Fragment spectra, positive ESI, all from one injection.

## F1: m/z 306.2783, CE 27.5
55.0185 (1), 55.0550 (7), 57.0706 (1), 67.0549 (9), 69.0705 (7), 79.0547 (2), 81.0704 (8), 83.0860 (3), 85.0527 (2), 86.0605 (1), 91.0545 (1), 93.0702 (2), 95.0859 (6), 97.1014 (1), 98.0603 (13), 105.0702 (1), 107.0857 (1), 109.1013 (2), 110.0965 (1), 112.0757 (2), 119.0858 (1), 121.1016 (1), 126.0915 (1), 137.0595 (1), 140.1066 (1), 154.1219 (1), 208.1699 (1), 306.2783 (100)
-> Likely formula C20H35NO ([M+H]+, ion C20H36NO+).
Possible structures for C20H35NO [M+H]+ (probability): 2-[(8Z,11Z)-heptadeca-8,11-dienyl]-4,5-dihydro-1,3-oxazole, CCCCCC=CCC=CCCCCCCCC1=NCCO1: 0.49 | other: 0.51

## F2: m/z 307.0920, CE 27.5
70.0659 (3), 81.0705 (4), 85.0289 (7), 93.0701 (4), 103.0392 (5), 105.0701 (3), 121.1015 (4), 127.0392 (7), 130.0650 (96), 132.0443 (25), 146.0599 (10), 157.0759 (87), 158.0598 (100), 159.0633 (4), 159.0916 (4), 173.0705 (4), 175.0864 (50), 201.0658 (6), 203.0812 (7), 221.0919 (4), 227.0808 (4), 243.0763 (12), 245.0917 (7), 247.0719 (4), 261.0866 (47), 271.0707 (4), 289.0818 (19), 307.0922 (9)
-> Assigned ions: 261.0866 C13H13N2O4+, 175.0864 C10H11N2O+, 158.0598 C10H8NO+, 157.0759 C10H9N2+, 132.0443 C8H6NO+, 130.0650 C9H8N+. Likely formula C14H14N2O6 ([M+H]+, ion C14H15N2O6+).

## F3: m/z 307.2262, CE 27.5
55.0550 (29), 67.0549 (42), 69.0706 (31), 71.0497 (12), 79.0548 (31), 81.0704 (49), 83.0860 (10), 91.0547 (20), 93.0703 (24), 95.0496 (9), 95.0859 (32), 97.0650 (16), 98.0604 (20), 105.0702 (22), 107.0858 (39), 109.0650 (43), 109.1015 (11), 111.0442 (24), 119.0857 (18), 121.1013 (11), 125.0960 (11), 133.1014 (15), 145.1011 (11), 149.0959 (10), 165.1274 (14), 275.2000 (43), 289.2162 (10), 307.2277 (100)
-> Peaks explained: 275.2000 C18H27O2+, 109.0650 C7H9O+, 107.0858 C8H11+, 95.0859 C7H11+, 81.0704 C6H9+, 67.0549 C5H7+. Composition C19H31O3+; not identified further.
Possible structures for C19H30O3 [M+H]+ (probability): CCC=CCC1C(=O)C=CC1CCCCCCCC(=O)OC: 0.10 | other: 0.90

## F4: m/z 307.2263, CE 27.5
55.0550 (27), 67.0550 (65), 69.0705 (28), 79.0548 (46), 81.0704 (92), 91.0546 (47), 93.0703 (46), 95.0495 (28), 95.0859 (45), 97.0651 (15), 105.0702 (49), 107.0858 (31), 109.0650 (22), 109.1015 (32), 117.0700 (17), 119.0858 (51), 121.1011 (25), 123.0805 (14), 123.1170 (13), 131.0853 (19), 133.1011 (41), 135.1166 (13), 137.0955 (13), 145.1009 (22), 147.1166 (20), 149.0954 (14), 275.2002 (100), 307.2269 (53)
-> Peaks explained: 275.2002 C18H27O2+, 119.0858 C9H11+, 105.0702 C8H9+, 91.0546 C7H7+, 81.0704 C6H9+, 67.0550 C5H7+. Composition C19H31O3+; not identified further.
Possible structures for C19H30O3 [M+H]+ (probability): CCC=CCC1C(=O)C=CC1CCCCCCCC(=O)OC: 0.10 | other: 0.90

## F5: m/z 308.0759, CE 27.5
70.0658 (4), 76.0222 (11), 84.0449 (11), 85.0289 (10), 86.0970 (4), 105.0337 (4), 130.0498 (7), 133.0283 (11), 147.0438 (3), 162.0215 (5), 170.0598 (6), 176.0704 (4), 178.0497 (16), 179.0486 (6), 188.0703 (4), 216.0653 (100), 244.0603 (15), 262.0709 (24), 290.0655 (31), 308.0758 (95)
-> Fragment formulas: 290.0655 C14H12NO6+, 216.0653 C12H10NO3+. Likely formula C14H13NO7 ([M+H]+, ion C14H14NO7+).
Possible structures for C14H13NO7 [M+H]+ (probability): O=C(O)CCC(C(=O)O)N1Cc2cc3c(cc2C1=O)OCO3 (in silico): 0.13 | other: 0.87

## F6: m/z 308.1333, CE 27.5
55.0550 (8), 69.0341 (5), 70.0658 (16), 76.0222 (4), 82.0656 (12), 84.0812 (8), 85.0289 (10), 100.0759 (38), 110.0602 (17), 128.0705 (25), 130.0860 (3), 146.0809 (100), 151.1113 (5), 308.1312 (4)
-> Main product ions: 146.0809 C6H12NO3+, 128.0705 C6H10NO2+, 110.0602 C6H8NO+, 100.0759 C5H10NO+. Likely formula C12H21NO8 ([M+H]+, ion C12H22NO8+).

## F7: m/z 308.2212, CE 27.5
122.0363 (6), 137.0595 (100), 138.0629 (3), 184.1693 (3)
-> Peaks explained: 184.1693 C11H22NO+, 137.0595 C8H9O2+. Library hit: Dihydrocapsaicin; C18H29NO3; [M+H]+; COc1cc(CNC(=O)CCCCCCC(C)C)ccc1O. Alternative with the same formula: n-vanillyldecanamide (CCCCCCCCCC(=O)NCc1ccc(O)c(OC)c1). Class: Phenols.

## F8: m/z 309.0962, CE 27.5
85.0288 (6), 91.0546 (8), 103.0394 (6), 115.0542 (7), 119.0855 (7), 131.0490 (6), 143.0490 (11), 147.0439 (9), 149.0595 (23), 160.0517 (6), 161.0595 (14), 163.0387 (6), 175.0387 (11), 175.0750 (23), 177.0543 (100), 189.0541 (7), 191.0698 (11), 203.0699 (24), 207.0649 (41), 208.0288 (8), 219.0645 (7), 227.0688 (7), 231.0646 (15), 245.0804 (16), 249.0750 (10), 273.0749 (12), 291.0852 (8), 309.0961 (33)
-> Main product ions: 207.0649 C11H11O4+, 177.0543 C10H9O3+. Composition C15H17O7+; not identified further.

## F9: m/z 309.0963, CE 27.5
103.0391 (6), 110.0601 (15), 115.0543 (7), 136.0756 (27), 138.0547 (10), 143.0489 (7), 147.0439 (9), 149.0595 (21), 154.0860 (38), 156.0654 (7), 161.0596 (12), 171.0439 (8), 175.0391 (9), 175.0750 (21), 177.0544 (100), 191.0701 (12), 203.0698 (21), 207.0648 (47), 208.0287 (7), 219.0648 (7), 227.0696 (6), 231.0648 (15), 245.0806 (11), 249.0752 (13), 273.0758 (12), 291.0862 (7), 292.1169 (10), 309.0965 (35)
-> Fragment formulas: 207.0648 C11H11O4+, 177.0544 C10H9O3+, 175.0750 C11H11O2+, 149.0595 C9H9O2+. Composition C15H17O7+; not identified further.

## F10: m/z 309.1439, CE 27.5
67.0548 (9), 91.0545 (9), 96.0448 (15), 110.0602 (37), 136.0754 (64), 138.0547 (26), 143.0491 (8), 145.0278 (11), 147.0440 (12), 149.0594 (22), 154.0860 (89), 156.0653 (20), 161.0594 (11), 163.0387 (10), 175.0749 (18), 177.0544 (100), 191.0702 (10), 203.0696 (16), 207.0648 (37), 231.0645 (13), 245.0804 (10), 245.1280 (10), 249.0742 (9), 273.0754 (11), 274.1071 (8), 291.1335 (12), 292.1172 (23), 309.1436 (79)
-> Assigned ions: 207.0648 C11H11O4+, 177.0544 C10H9O3+, 154.0860 C8H12NO2+, 138.0547 C7H8NO2+, 136.0754 C8H10NO+, 110.0602 C6H8NO+. Composition C15H21N2O5+; not identified further.

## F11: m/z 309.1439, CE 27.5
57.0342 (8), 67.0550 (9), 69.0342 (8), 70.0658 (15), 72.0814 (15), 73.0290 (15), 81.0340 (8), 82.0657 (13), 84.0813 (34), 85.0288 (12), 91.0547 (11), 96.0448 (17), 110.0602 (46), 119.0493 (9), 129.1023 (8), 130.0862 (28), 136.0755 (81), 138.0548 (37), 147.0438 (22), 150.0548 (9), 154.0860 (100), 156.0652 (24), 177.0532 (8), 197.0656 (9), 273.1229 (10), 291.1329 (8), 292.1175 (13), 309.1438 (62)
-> Fragments: 154.0860 C8H12NO2+, 138.0548 C7H8NO2+, 136.0755 C8H10NO+, 110.0602 C6H8NO+. Composition C15H21N2O5+; not identified further.

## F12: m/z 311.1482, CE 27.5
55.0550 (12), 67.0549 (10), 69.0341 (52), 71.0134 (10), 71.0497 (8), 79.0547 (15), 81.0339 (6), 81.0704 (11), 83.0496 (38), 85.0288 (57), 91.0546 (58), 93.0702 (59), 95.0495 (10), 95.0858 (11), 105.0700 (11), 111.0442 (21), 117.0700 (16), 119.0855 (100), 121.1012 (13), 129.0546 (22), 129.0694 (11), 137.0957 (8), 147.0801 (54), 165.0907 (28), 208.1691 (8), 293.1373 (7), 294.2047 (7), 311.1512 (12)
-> Main product ions: 119.0855 C9H11+, 93.0702 C7H9+. Composition C16H23O6+; not identified further.

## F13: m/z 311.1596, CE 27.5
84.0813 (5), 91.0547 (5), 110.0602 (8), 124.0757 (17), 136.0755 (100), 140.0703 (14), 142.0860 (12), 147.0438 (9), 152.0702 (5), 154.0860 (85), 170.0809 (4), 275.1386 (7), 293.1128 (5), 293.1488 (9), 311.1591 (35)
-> Fragments: 154.0860 C8H12NO2+, 136.0755 C8H10NO+. Likely formula C15H22N2O5 ([M+H]+, ion C15H23N2O5+).

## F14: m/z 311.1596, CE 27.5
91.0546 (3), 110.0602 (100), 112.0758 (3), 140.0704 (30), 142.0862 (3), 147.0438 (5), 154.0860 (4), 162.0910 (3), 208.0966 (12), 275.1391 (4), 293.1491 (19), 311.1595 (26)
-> Fragment formulas: 293.1491 C15H21N2O4+, 208.0966 C11H14NO3+, 140.0704 C7H10NO2+, 110.0602 C6H8NO+. Composition C15H23N2O5+; not identified further.

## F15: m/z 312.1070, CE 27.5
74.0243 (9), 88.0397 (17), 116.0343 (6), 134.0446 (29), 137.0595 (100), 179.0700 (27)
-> Assigned ions: 179.0700 C10H11O3+, 137.0595 C8H9O2+, 134.0446 C4H8NO4+. Likely formula C14H17NO7 ([M+H]+, ion C14H18NO7+). Class: Carboxylic acids and derivatives.
Possible structures for C14H17NO7 [M+H]+ (probability): COc1cc(CCC(=O)NC(CC(=O)O)C(=O)O)ccc1O (in silico): 0.17 | other: 0.83

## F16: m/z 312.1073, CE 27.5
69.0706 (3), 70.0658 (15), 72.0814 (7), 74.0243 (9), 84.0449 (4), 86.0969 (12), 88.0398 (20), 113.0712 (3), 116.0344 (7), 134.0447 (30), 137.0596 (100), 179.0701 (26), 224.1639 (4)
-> Fragment formulas: 179.0701 C10H11O3+, 137.0596 C8H9O2+, 134.0447 C4H8NO4+, 88.0398 C3H6NO2+, 86.0969 C5H12N+, 70.0658 C4H8N+. Likely formula C14H17NO7 ([M+H]+, ion C14H18NO7+).
Possible structures for C14H17NO7 [M+H]+ (probability): COc1cc(CCC(=O)NC(CC(=O)O)C(=O)O)ccc1O (in silico): 0.17 | other: 0.83

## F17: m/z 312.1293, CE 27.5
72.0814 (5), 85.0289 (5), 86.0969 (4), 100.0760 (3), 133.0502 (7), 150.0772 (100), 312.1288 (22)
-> Main product ions: 85.0289 C4H5O2+, 72.0814 C4H10N+. Likely formula C12H17N5O5 ([M+H]+, ion C12H18N5O5+).

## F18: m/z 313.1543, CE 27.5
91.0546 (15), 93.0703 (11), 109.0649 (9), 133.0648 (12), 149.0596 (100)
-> Likely formula C18H20N2O3 ([M+H]+, ion C18H21N2O3+). Class: Benzene and substituted derivatives.

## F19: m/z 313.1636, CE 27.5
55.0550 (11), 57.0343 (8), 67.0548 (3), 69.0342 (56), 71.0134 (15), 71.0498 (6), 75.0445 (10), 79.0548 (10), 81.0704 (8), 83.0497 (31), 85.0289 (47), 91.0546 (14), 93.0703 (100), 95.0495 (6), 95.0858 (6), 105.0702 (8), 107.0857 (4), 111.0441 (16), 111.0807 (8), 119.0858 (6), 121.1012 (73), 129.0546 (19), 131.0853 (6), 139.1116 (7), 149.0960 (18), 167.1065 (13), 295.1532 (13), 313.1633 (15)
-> Fragment formulas: 129.0546 C6H9O3+, 121.1012 C9H13+, 93.0703 C7H9+, 85.0289 C4H5O2+, 83.0497 C5H7O+, 69.0342 C4H5O+. Likely formula C16H24O6 ([M+H]+, ion C16H25O6+).
Possible structures for C16H24O6 [M+H]+ (probability): C=CC1(C)CCC=C(C)C(=O)OC2C(O)C(C)OC(O1)C2O: 0.24 | C=CC1(C)CCC=C(C)C(=O)OC2C(C)OC(O1)C(O)C2O: 0.09 | other: 0.67

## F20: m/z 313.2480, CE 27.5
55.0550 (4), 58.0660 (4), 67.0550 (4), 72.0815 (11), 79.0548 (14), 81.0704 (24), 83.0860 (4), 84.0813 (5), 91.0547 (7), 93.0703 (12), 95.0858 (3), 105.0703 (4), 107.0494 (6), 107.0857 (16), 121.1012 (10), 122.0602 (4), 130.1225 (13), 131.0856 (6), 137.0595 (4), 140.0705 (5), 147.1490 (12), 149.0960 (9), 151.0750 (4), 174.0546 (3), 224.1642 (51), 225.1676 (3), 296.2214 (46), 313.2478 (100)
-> Main product ions: 296.2214 C17H30NO3+, 224.1642 C13H22NO2+, 130.1225 C7H16NO+, 107.0857 C8H11+, 81.0704 C6H9+, 79.0548 C6H7+. Likely formula C17H32N2O3 ([M+H]+, ion C17H33N2O3+).

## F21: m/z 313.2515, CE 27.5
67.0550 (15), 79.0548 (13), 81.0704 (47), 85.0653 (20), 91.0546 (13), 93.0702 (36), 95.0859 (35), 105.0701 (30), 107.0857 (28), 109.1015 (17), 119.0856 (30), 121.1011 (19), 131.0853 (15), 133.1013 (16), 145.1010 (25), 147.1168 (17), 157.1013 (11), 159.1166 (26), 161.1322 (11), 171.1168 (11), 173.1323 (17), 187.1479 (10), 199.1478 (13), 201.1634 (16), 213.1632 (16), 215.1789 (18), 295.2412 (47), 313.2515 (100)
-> Main product ions: 295.2412 C22H31+, 93.0702 C7H9+, 81.0704 C6H9+. Composition C22H33O+; not identified further. Class: Steroids and steroid derivatives.

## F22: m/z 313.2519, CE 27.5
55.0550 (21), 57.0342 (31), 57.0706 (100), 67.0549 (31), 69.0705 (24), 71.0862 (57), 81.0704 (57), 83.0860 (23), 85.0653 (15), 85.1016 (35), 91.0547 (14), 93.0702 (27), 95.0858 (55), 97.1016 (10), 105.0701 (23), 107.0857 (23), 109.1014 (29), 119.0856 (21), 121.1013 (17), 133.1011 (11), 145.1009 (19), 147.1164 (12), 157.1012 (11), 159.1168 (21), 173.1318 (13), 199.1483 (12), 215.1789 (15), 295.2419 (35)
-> Main product ions: 71.0862 C5H11+, 57.0706 C4H9+. Composition C22H33O+; not identified further.

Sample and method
Study organism: Pithecellobium dulce
Mass spectrometer: Q Exactive
Data set: Reference metabolome of Pithecellobium dulce, several tissues, redundant spectra removed
